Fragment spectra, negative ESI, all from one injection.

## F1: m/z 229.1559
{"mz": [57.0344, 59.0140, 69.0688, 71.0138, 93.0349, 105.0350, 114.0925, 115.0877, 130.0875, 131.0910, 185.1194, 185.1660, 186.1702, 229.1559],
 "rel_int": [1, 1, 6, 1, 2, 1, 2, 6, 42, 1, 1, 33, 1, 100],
 "annotation": ["", "", "", "", "C6H5O-", "", "", "C5H11N2O-", "C6H12NO2- loss of C5H9NO", "", "", "C10H21N2O- loss of CO2", "", "C11H21N2O3- (precursor)"]}
Which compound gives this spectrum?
C11H21N2O3-; most likely C11H22N2O3 as [M-H]-. No structure assigned. Class: Carboxylic acids and derivatives. Collision energy 27.5.
Candidates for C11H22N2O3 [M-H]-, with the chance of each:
- Valylleucine, CC(C)CC(NC(=O)C(N)C(C)C)C(=O)O, p=0.19
- ValylIsoleucine, CCC(C)C(NC(=O)C(N)C(C)C)C(=O)O, p=0.10
- not listed, p=0.71

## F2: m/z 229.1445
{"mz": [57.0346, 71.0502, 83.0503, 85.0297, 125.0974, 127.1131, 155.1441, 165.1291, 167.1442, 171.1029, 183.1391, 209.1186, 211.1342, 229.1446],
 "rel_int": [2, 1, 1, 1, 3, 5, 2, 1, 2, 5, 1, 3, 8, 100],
 "annotation": ["C3H5O-", "C4H7O-", "C5H7O-", "C4H5O2-", "C8H13O-", "C8H15O-", "C10H19O- loss of C2H2O3", "C11H17O- loss of CH2O2 + H2O", "C11H19O- loss of CH2O3", "C9H15O3- loss of C3H6O", "C11H19O2- loss of CH2O2", "", "C12H19O3- loss of H2O", "C12H21O4- (precursor)"]}
Which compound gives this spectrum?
Composition C12H21O4-; not identified further. Collision energy 27.5.

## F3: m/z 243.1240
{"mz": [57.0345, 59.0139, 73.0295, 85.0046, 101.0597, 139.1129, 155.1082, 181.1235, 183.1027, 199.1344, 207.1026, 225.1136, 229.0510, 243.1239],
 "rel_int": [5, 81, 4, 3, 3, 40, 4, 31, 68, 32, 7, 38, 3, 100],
 "annotation": ["C3H5O-", "C2H3O2-", "C3H5O2-", "", "", "C9H15O-", "C9H15O2- loss of C3H4O3", "C11H17O2- loss of CH2O3", "C10H15O3- loss of C2H4O2", "C11H19O3- loss of CO2", "C12H15O3- loss of 2 H2O", "C12H17O4- loss of H2O", "", "C12H19O5- (precursor)"]}
What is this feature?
Composition C12H19O5-; not identified further. Collision energy 27.5.

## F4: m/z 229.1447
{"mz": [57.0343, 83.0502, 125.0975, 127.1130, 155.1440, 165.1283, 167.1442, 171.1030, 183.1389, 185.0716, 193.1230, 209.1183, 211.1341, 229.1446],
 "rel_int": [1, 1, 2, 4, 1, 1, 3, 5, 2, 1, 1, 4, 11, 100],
 "annotation": ["C3H5O-", "C5H7O-", "C8H13O-", "C8H15O-", "C10H19O- loss of C2H2O3", "C11H17O- loss of CH2O2 + H2O", "C11H19O- loss of CH2O3", "C9H15O3- loss of C3H6O", "C11H19O2- loss of CH2O2", "", "C12H17O2- loss of 2 H2O", "", "C12H19O3- loss of H2O", "C12H21O4- (precursor)"]}
What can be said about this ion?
Composition C12H21O4-; not identified further. Collision energy 27.5.

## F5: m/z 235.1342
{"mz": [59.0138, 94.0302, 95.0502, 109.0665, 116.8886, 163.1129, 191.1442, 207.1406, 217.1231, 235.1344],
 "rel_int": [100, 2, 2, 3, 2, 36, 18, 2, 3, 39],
 "annotation": ["C2H3O2-", "", "", "", "", "C11H15O- loss of C3H4O2", "C13H19O- loss of CO2", "", "", "C14H19O3- (precursor)"]}
Which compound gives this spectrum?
Composition C14H19O3-; not identified further. Collision energy 27.5.

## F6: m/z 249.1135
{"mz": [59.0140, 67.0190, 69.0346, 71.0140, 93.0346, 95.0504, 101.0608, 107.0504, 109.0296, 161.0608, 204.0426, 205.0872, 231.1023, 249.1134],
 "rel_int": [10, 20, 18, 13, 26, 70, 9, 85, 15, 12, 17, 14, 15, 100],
 "annotation": ["C2H3O2-", "C4H3O-", "C4H5O-", "C3H3O2-", "C6H5O-", "C6H7O-", "C5H9O2-", "C7H7O-", "C6H5O2-", "C10H9O2- loss of C4H8O2", "", "C12H13O3- loss of C2H4O", "C14H15O3- loss of H2O", "C14H17O4- (precursor)"]}
What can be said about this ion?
Composition C14H17O4-; not identified further. Collision energy 27.5.

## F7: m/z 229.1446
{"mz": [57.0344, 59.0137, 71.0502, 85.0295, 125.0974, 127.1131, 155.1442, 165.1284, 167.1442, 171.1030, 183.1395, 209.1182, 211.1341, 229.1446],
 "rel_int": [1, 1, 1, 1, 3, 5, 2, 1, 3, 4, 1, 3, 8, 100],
 "annotation": ["C3H5O-", "C2H3O2-", "C4H7O-", "C4H5O2-", "C8H13O-", "C8H15O-", "C10H19O- loss of C2H2O3", "C11H17O- loss of CH2O2 + H2O", "C11H19O- loss of CH2O3", "C9H15O3- loss of C3H6O", "C11H19O2- loss of CH2O2", "", "C12H19O3- loss of H2O", "C12H21O4- (precursor)"]}
Best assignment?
Composition C12H21O4-; not identified further. Collision energy 27.5.

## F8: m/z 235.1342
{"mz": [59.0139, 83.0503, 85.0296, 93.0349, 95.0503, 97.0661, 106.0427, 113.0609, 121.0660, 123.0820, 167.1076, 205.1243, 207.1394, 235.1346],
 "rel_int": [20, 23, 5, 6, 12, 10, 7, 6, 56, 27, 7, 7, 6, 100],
 "annotation": ["C2H3O2-", "C5H7O-", "C4H5O2-", "C6H5O-", "C6H7O-", "C6H9O-", "C7H6O-•", "C6H9O2-", "C8H9O-", "C8H11O-", "C10H15O2- loss of C4H4O", "C13H17O2- loss of CH2O", "C13H19O2- loss of CO", "C14H19O3- (precursor)"]}
What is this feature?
Composition C14H19O3-; not identified further. Collision energy 27.5.

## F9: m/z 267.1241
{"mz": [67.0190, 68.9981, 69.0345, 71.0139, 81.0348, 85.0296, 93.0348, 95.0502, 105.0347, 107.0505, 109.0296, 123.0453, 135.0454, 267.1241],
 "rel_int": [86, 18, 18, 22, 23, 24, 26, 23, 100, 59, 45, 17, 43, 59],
 "annotation": ["C4H3O-", "C3HO2-", "C4H5O-", "C3H3O2-", "C5H5O-", "C4H5O2-", "C6H5O-", "C6H7O-", "C7H5O-", "C7H7O-", "C6H5O2-", "C7H7O2-", "C8H7O2-", "C14H19O5- (precursor)"]}
Best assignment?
C14H19O5-; most likely C14H20O5 as [M-H]-. No structure assigned. Collision energy 27.5.

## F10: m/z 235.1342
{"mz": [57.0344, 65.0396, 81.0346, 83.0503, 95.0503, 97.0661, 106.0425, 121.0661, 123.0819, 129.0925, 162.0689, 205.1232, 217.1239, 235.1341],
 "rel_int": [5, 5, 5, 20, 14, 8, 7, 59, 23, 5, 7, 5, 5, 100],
 "annotation": ["C3H5O-", "C5H5-", "C5H5O-", "C5H7O-", "C6H7O-", "C6H9O-", "C7H6O-•", "C8H9O-", "C8H11O-", "C7H13O2-", "C10H10O2-•", "C13H17O2- loss of CH2O", "C14H17O2- loss of H2O", "C14H19O3- (precursor)"]}
Annotation?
Composition C14H19O3-; not identified further. Collision energy 27.5.

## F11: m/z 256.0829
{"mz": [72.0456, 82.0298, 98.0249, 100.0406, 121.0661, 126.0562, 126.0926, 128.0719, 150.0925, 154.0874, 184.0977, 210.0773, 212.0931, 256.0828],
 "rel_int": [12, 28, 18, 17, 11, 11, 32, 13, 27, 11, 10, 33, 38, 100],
 "annotation": ["C3H6NO-", "C4H4NO-", "C4H4NO2-", "C4H6NO2-", "C8H9O-", "C6H8NO2-", "C7H12NO-", "C6H10NO2-", "C9H12NO-", "C8H12NO2-", "C9H14NO3- loss of C2O3", "C10H12NO4- loss of CH2O2", "C10H14NO4- loss of CO2", "C11H14NO6- (precursor)"]}
Which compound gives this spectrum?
Composition C11H14NO6-; not identified further. Class: Carboxylic acids and derivatives. Collision energy 27.5.

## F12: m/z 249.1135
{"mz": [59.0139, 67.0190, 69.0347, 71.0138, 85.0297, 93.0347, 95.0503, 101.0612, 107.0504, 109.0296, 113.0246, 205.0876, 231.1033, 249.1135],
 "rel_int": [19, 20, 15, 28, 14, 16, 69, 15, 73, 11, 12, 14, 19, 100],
 "annotation": ["C2H3O2-", "C4H3O-", "C4H5O-", "C3H3O2-", "C4H5O2-", "C6H5O-", "C6H7O-", "C5H9O2-", "C7H7O-", "C6H5O2-", "C5H5O3-", "C12H13O3- loss of C2H4O", "C14H15O3- loss of H2O", "C14H17O4- (precursor)"]}
Best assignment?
Composition C14H17O4-; not identified further. Collision energy 27.5.

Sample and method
Source given for the study: Platycodon grandiflorus
Instrument: Q Exactive
Project: Reference metabolome of Platycodon grandiflorus, several tissues, redundant spectra removed
